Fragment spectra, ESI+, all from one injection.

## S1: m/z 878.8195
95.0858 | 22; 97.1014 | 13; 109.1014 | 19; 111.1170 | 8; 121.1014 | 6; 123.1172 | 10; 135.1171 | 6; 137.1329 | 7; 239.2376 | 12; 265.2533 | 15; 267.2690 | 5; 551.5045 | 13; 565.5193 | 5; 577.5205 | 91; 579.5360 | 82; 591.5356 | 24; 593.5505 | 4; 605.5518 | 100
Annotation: Level 3: TG 52:1 | C55H104O6 | [M+NH4]+. tR 1718 s.
Peak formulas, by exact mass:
  m/z 605.5518 C39H73O4+
  m/z 593.5505 C38H73O4+
  m/z 591.5356 C38H71O4+
  m/z 579.5360 C37H71O4+
  m/z 577.5205 C37H69O4+
  m/z 565.5193 C36H69O4+
  m/z 551.5045 C35H67O4+
  m/z 267.2690 C18H35O+
  m/z 265.2533 C18H33O+
  m/z 239.2376 C16H31O+
  m/z 137.1329 C10H17+
  m/z 135.1171 C10H15+
  m/z 123.1172 C9H15+
  m/z 121.1014 C9H13+
  m/z 111.1170 C8H15+
  m/z 109.1014 C8H13+
  m/z 97.1014 C7H13+
  m/z 95.0858 C7H11+

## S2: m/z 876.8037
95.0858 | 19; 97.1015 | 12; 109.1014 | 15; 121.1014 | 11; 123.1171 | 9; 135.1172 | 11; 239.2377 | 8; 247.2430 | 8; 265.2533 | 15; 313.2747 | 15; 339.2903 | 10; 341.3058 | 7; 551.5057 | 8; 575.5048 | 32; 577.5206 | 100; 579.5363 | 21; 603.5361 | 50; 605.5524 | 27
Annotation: [M+NH4]+ of TG 52:2, C55H102O6 (rule-based lipid annotation). tR 1708 s.
Peak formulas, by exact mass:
  m/z 605.5524 C39H73O4+
  m/z 603.5361 C39H71O4+
  m/z 579.5363 C37H71O4+
  m/z 577.5206 C37H69O4+
  m/z 575.5048 C37H67O4+
  m/z 551.5057 C35H67O4+
  m/z 341.3058 C21H41O3+
  m/z 339.2903 C21H39O3+
  m/z 313.2747 C19H37O3+
  m/z 265.2533 C18H33O+
  m/z 247.2430 C18H31+
  m/z 239.2377 C16H31O+
  m/z 135.1172 C10H15+
  m/z 123.1171 C9H15+
  m/z 121.1014 C9H13+
  m/z 109.1014 C8H13+
  m/z 97.1015 C7H13+
  m/z 95.0858 C7H11+

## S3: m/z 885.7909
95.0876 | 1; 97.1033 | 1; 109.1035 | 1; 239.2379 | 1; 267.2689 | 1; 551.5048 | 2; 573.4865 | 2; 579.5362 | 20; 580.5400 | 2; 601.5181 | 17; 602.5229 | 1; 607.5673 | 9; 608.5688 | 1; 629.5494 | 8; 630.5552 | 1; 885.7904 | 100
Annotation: Likely formula C55H106O6 ([M+Na]+, ion C55H106NaO6+). Likely class: Glycerolipids. (p = 0.99). tR 1752 s.
Peak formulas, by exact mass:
  m/z 885.7904 C55H106NaO6+ (precursor)
  m/z 629.5494 C39H74NaO4+
  m/z 601.5181 C37H70NaO4+
  m/z 573.4865 C35H66NaO4+
  m/z 267.2689 C18H35O+
  m/z 239.2379 C16H31O+

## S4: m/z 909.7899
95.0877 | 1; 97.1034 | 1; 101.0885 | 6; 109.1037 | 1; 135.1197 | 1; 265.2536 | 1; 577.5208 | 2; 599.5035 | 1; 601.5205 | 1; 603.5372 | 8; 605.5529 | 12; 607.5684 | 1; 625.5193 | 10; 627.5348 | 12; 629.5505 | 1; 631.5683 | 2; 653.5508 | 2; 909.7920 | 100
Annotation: Likely formula C57H106O6 ([M+Na]+, ion C57H106NaO6+). Likely class: Glycerolipids. (p = 0.97). tR 1727 s.
Peak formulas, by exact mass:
  m/z 909.7920 C57H106NaO6+ (precursor)
  m/z 653.5508 C41H74NaO4+
  m/z 631.5683 C41H75O4+
  m/z 625.5193 C39H70NaO4+
  m/z 607.5684 C39H75O4+
  m/z 605.5529 C39H73O4+
  m/z 603.5372 C39H71O4+
  m/z 577.5208 C37H69O4+
  m/z 265.2536 C18H33O+

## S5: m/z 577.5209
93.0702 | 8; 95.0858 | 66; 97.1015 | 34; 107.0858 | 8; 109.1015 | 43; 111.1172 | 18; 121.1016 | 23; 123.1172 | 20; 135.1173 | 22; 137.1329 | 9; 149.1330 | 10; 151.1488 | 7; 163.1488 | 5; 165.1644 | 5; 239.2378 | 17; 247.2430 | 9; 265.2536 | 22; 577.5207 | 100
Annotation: Composition C37H69O4+; not identified further. Likely class: Glycerolipids. (p = 1.00). tR 1734 s.
Peak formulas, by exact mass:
  m/z 577.5207 C37H69O4+ (precursor)
  m/z 265.2536 C18H33O+
  m/z 247.2430 C18H31+
  m/z 239.2378 C16H31O+
  m/z 165.1644 C12H21+
  m/z 163.1488 C12H19+
  m/z 151.1488 C11H19+
  m/z 149.1330 C11H17+
  m/z 137.1329 C10H17+
  m/z 135.1173 C10H15+
  m/z 123.1172 C9H15+
  m/z 121.1016 C9H13+
  m/z 111.1172 C8H15+
  m/z 109.1015 C8H13+
  m/z 107.0858 C8H11+
  m/z 97.1015 C7H13+
  m/z 95.0858 C7H11+
  m/z 93.0702 C7H9+

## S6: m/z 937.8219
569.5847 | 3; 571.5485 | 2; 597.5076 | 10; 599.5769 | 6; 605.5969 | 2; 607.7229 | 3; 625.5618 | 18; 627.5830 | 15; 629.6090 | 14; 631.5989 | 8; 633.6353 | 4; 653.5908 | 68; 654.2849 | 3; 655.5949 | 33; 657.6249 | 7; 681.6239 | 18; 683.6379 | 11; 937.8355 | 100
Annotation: Tentative composition C59H110NaO6+. tR 1756 s.
Peak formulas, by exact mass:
  m/z 683.6379 C46H83O3+
  m/z 653.5908 C44H77O3+
  m/z 629.6090 C39H81O5+
  m/z 597.5076 C34H70NaO6+

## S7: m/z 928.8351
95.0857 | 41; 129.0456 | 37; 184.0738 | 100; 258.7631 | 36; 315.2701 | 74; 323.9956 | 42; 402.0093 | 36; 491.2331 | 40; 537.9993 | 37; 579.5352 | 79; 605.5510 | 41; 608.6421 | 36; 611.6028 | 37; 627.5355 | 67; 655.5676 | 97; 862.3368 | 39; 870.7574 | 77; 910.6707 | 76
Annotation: Level 4: C59H110NO6+. tR 1711 s.
Peak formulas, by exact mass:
  m/z 870.7574 C55H100NO6+ (C4H10 lost)
  m/z 655.5676 C43H75O4+
  m/z 627.5355 C41H71O4+
  m/z 611.6028 C42H77NO+•
  m/z 605.5510 C39H73O4+
  m/z 579.5352 C37H71O4+
  m/z 315.2701 C22H35O+
  m/z 184.0738 C9H12O4+•
  m/z 95.0857 C7H11+

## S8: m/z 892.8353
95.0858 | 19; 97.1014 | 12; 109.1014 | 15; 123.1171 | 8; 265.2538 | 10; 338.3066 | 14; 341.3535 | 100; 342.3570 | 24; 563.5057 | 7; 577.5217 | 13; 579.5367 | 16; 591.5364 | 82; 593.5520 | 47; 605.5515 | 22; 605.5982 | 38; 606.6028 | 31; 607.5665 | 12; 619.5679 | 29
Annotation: [M+NH4]+ of TG 53:1, C56H106O6 (rule-based lipid annotation). tR 1740 s.
Peak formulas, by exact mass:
  m/z 619.5679 C40H75O4+
  m/z 607.5665 C39H75O4+
  m/z 605.5515 C39H73O4+
  m/z 593.5520 C38H73O4+
  m/z 591.5364 C38H71O4+
  m/z 579.5367 C37H71O4+
  m/z 577.5217 C37H69O4+
  m/z 563.5057 C36H67O4+
  m/z 338.3066 C21H40NO2+
  m/z 265.2538 C18H33O+
  m/z 123.1171 C9H15+
  m/z 109.1014 C8H13+
  m/z 97.1014 C7H13+
  m/z 95.0858 C7H11+

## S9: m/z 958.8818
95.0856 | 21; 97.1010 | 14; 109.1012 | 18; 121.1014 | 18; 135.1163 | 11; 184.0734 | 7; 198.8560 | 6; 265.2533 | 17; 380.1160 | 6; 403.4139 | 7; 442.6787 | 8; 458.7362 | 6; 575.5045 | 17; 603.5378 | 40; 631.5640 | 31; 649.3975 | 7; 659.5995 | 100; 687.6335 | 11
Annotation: Lipid: TG 58:3 (C61H112O6, [M+NH4]+). tR 1744 s.
Peak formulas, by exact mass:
  m/z 659.5995 C43H79O4+
  m/z 603.5378 C39H71O4+
  m/z 575.5045 C37H67O4+
  m/z 265.2533 C18H33O+
  m/z 135.1163 C10H15+
  m/z 121.1014 C9H13+
  m/z 109.1012 C8H13+
  m/z 97.1010 C7H13+
  m/z 95.0856 C7H11+

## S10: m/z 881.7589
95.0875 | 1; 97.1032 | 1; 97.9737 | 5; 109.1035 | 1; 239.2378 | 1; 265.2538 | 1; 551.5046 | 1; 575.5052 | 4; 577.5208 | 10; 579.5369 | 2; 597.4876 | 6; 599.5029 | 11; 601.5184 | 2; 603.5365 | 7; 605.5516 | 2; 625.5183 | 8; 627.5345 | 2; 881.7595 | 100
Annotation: Likely formula C55H102O6 ([M+Na]+, ion C55H102NaO6+). Likely class: Glycerolipids. (p = 0.93). tR 1703 s.
Peak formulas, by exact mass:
  m/z 881.7595 C55H102NaO6+ (precursor)
  m/z 625.5183 C39H70NaO4+
  m/z 601.5184 C37H70NaO4+
  m/z 599.5029 C37H68NaO4+
  m/z 597.4876 C37H66NaO4+
  m/z 579.5369 C37H71O4+
  m/z 577.5208 C37H69O4+
  m/z 575.5052 C37H67O4+
  m/z 265.2538 C18H33O+
  m/z 239.2378 C16H31O+

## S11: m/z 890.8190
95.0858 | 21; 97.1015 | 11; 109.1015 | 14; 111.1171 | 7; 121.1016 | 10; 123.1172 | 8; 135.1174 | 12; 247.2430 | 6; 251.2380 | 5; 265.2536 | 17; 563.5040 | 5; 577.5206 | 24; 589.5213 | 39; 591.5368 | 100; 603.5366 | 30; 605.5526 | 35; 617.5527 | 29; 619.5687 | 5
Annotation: triacylglycerol; TG 53:2; C56H104O6; [M+NH4]+. tR 1713 s.
Peak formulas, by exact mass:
  m/z 619.5687 C40H75O4+
  m/z 617.5527 C40H73O4+
  m/z 605.5526 C39H73O4+
  m/z 603.5366 C39H71O4+
  m/z 591.5368 C38H71O4+
  m/z 589.5213 C38H69O4+
  m/z 577.5206 C37H69O4+
  m/z 563.5040 C36H67O4+
  m/z 265.2536 C18H33O+
  m/z 251.2380 C17H31O+
  m/z 247.2430 C18H31+
  m/z 135.1174 C10H15+
  m/z 123.1172 C9H15+
  m/z 121.1016 C9H13+
  m/z 111.1171 C8H15+
  m/z 109.1015 C8H13+
  m/z 97.1015 C7H13+
  m/z 95.0858 C7H11+

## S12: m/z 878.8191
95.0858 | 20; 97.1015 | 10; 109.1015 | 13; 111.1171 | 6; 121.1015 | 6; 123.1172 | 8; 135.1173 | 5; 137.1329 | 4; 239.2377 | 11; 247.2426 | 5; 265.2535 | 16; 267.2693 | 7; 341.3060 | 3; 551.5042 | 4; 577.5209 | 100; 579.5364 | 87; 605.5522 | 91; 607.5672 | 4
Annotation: triacylglycerol; TG 52:1; C55H104O6; [M+NH4]+. Sum composition; the individual chains are not resolved. tR 1726 s.
Peak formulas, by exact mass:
  m/z 605.5522 C39H73O4+
  m/z 579.5364 C37H71O4+
  m/z 577.5209 C37H69O4+
  m/z 551.5042 C35H67O4+
  m/z 267.2693 C18H35O+
  m/z 265.2535 C18H33O+
  m/z 247.2426 C18H31+
  m/z 239.2377 C16H31O+
  m/z 137.1329 C10H17+
  m/z 135.1173 C10H15+
  m/z 123.1172 C9H15+
  m/z 121.1015 C9H13+
  m/z 111.1171 C8H15+
  m/z 109.1015 C8H13+
  m/z 97.1015 C7H13+
  m/z 95.0858 C7H11+

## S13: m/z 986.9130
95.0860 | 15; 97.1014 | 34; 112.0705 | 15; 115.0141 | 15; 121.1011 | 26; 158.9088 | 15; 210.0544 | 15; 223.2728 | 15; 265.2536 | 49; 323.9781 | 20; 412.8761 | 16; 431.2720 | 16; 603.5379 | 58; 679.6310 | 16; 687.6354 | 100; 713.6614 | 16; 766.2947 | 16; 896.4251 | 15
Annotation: Lipid: TG 60:3 (C63H116O6, [M+NH4]+). Only the total of carbons and double bonds is known. tR 1773 s.
Peak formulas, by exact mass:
  m/z 603.5379 C39H71O4+
  m/z 265.2536 C18H33O+
  m/z 121.1011 C9H13+
  m/z 97.1014 C7H13+
  m/z 95.0860 C7H11+

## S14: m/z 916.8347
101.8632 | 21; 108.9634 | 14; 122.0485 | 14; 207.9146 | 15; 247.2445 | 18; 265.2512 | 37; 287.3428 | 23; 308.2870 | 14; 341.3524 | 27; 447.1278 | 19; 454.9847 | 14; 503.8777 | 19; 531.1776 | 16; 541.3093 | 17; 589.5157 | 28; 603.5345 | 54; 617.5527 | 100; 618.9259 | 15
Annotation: [M+NH4]+ of TG 55:3, C58H106O6 (rule-based lipid annotation). tR 1708 s.
Peak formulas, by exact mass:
  m/z 617.5527 C40H73O4+
  m/z 603.5345 C39H71O4+

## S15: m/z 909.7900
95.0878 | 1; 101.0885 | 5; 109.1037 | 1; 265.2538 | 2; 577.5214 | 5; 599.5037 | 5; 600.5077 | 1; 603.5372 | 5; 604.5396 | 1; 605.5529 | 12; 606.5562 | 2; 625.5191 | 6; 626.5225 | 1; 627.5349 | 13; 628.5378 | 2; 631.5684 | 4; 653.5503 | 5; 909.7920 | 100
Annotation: Likely formula C57H106O6 ([M+Na]+, ion C57H106NaO6+). Likely class: Glycerolipids. (p = 0.95). tR 1719 s.
Peak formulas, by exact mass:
  m/z 909.7920 C57H106NaO6+ (precursor)
  m/z 653.5503 C41H74NaO4+
  m/z 631.5684 C41H75O4+
  m/z 625.5191 C39H70NaO4+
  m/z 605.5529 C39H73O4+
  m/z 603.5372 C39H71O4+
  m/z 577.5214 C37H69O4+
  m/z 265.2538 C18H33O+

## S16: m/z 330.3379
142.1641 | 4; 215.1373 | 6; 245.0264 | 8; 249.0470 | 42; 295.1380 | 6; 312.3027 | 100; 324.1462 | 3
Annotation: Composition C20H44NO2+; not identified further. (p = 0.93). tR 1880 s.
Candidates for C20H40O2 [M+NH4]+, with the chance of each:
  eicosanoate, CCCCCCCCCCCCCCCCCCCC(=O)O (30%)
  ethyl stearate, CCCCCCCCCCCCCCCCCC(=O)OCC (7%)
  Octadecyl acetate, CCCCCCCCCCCCCCCCCCOC(C)=O (4%)
  12-methyltridecyl hexanoate, CCCCCC(=O)OCCCCCCCCCCCC(C)C (3%)
  Decyl decanoate, CCCCCCCCCCOC(=O)CCCCCCCCC (3%)
  not listed (53%)

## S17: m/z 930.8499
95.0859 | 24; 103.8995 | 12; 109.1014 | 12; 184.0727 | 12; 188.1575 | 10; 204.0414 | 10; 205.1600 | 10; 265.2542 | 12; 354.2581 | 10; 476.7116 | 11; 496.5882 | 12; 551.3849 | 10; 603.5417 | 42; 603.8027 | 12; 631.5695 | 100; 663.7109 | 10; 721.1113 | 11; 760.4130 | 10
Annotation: Likely formula C59H108O6 ([M+NH4]+, ion C59H112NO6+). Likely class: Glycerolipids. (p = 0.99). tR 1717 s.
Peak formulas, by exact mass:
  m/z 631.5695 C41H75O4+
  m/z 265.2542 C18H33O+
  m/z 205.1600 C14H21O+
  m/z 204.0414 C11H8O4+•
  m/z 184.0727 C9H12O4+•
  m/z 109.1014 C8H13+
  m/z 95.0859 C7H11+

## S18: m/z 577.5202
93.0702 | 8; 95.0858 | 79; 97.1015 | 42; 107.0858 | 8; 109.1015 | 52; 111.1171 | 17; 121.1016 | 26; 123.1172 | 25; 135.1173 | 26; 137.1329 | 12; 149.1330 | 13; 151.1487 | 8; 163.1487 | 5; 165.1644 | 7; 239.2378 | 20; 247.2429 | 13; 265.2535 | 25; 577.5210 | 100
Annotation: Composition C37H69O4+; not identified further. (p = 1.00). tR 1696 s.
Peak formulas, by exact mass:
  m/z 577.5210 C37H69O4+ (precursor)
  m/z 265.2535 C18H33O+
  m/z 247.2429 C18H31+
  m/z 239.2378 C16H31O+
  m/z 165.1644 C12H21+
  m/z 163.1487 C12H19+
  m/z 151.1487 C11H19+
  m/z 149.1330 C11H17+
  m/z 137.1329 C10H17+
  m/z 135.1173 C10H15+
  m/z 123.1172 C9H15+
  m/z 121.1016 C9H13+
  m/z 111.1171 C8H15+
  m/z 109.1015 C8H13+
  m/z 107.0858 C8H11+
  m/z 97.1015 C7H13+
  m/z 95.0858 C7H11+
  m/z 93.0702 C7H9+

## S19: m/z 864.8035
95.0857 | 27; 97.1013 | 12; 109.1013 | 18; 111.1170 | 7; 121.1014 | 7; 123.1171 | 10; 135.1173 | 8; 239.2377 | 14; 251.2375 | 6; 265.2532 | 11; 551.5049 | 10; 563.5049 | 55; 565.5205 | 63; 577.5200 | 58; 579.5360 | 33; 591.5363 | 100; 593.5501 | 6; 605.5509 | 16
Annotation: triacylglycerol; TG 51:1; C54H102O6; [M+NH4]+. tR 1713 s.
Peak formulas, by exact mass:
  m/z 605.5509 C39H73O4+
  m/z 591.5363 C38H71O4+
  m/z 579.5360 C37H71O4+
  m/z 577.5200 C37H69O4+
  m/z 565.5205 C36H69O4+
  m/z 563.5049 C36H67O4+
  m/z 551.5049 C35H67O4+
  m/z 265.2532 C18H33O+
  m/z 251.2375 C17H31O+
  m/z 239.2377 C16H31O+
  m/z 135.1173 C10H15+
  m/z 123.1171 C9H15+
  m/z 121.1014 C9H13+
  m/z 111.1170 C8H15+
  m/z 109.1013 C8H13+
  m/z 97.1013 C7H13+
  m/z 95.0857 C7H11+

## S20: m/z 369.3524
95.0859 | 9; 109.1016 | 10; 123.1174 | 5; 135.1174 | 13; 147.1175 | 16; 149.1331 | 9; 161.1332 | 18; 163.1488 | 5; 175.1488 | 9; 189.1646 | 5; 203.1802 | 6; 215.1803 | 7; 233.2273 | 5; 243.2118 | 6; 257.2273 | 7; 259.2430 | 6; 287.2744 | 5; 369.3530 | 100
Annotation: Composition C27H45+; not identified further. (p = 1.00). tR 1755 s.
Peak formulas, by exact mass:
  m/z 369.3530 C27H45+ (precursor)
  m/z 287.2744 C21H35+ (C6H10 lost)
  m/z 259.2430 C19H31+
  m/z 257.2273 C19H29+
  m/z 243.2118 C18H27+
  m/z 233.2273 C17H29+
  m/z 215.1803 C16H23+
  m/z 203.1802 C15H23+
  m/z 189.1646 C14H21+
  m/z 175.1488 C13H19+
  m/z 163.1488 C12H19+
  m/z 161.1332 C12H17+
  m/z 149.1331 C11H17+
  m/z 147.1175 C11H15+
  m/z 135.1174 C10H15+
  m/z 123.1174 C9H15+
  m/z 109.1016 C8H13+
  m/z 95.0859 C7H11+

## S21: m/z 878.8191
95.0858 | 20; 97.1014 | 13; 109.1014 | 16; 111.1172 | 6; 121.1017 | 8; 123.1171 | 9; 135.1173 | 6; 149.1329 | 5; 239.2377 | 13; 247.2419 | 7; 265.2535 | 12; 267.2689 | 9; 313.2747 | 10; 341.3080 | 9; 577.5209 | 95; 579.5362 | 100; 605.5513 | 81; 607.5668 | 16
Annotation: [M+NH4]+ of TG 52:1, C55H104O6 (rule-based lipid annotation). tR 1736 s.
Peak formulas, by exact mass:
  m/z 607.5668 C39H75O4+
  m/z 605.5513 C39H73O4+
  m/z 579.5362 C37H71O4+
  m/z 577.5209 C37H69O4+
  m/z 313.2747 C19H37O3+
  m/z 267.2689 C18H35O+
  m/z 265.2535 C18H33O+
  m/z 247.2419 C18H31+
  m/z 239.2377 C16H31O+
  m/z 149.1329 C11H17+
  m/z 135.1173 C10H15+
  m/z 123.1171 C9H15+
  m/z 121.1017 C9H13+
  m/z 111.1172 C8H15+
  m/z 109.1014 C8H13+
  m/z 97.1014 C7H13+
  m/z 95.0858 C7H11+

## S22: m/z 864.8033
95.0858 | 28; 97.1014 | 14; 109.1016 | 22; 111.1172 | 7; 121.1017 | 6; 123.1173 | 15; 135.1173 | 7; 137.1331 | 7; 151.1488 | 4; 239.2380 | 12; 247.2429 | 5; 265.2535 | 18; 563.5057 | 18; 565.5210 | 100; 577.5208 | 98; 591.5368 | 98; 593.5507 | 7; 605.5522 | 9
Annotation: triacylglycerol; TG 51:1; C54H102O6; [M+NH4]+. Sum composition; the individual chains are not resolved. tR 1704 s.
Peak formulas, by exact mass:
  m/z 605.5522 C39H73O4+
  m/z 593.5507 C38H73O4+
  m/z 591.5368 C38H71O4+
  m/z 577.5208 C37H69O4+
  m/z 565.5210 C36H69O4+
  m/z 563.5057 C36H67O4+
  m/z 265.2535 C18H33O+
  m/z 247.2429 C18H31+
  m/z 239.2380 C16H31O+
  m/z 151.1488 C11H19+
  m/z 137.1331 C10H17+
  m/z 135.1173 C10H15+
  m/z 123.1173 C9H15+
  m/z 121.1017 C9H13+
  m/z 111.1172 C8H15+
  m/z 109.1016 C8H13+
  m/z 97.1014 C7H13+
  m/z 95.0858 C7H11+

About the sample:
Source: Homo sapiens
Acquired on: LTQ Orbitrap Velos
Run details: material: cells; time: 48 h; treatment: viral protein NSP5 plasmid; strain: HEK293T
Title: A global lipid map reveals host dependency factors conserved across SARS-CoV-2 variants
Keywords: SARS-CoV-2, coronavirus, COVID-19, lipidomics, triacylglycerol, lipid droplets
